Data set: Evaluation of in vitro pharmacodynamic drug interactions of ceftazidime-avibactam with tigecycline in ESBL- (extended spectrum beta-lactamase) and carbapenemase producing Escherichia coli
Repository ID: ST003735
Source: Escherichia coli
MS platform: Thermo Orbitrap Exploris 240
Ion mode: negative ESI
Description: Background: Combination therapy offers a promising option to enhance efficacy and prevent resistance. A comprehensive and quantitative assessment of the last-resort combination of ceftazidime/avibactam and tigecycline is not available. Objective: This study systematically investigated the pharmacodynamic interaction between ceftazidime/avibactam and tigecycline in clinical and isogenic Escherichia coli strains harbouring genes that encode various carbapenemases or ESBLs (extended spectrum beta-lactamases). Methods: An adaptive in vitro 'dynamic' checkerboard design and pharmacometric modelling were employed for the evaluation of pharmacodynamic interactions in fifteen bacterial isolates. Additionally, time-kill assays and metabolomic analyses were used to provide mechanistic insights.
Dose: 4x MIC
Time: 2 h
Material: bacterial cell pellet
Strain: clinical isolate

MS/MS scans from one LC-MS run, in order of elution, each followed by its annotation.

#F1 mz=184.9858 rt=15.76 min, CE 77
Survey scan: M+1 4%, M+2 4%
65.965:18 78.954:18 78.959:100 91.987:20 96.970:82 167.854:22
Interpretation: Likely formula C3H7O7P ([M-H]-, ion C3H6O7P-).
Ranked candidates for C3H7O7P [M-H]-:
15% 3-phosphoglyceric acid, O=C(O)C(O)COP(=O)(O)O
14% 2-phosphoglyceric acid, O=C(O)C(CO)OP(=O)(O)O
71% none of these

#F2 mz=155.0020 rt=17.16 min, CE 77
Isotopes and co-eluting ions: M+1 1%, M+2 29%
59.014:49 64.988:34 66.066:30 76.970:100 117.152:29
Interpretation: Assigned ions: 76.970 CHO2S-, 59.014 C2H3O2-. Composition C3H7O5S-; not identified further.
Ranked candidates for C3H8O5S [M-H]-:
6% 2-(trioxidanylperoxysulfanyl)propane, CC(C)SOOOOO
3% 1-(trioxidanylperoxysulfanyl)propane, CCCSOOOOO
3% 2-hydroperoxy-1-(trioxidanylsulfanyl)propane, CC(CSOOO)OO
88% none of these

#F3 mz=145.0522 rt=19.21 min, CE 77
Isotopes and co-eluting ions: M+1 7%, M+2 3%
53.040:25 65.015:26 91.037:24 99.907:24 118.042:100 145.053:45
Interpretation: Likely formula C7H6N4 ([M-H]-, ion C7H5N4-).

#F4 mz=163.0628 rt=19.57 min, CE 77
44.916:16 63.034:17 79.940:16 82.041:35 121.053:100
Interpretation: Fragment formulas: 121.053 C5H5N4-, 82.041 C3H4N3-. Likely formula C7H8N4O ([M-H]-, ion C7H7N4O-).
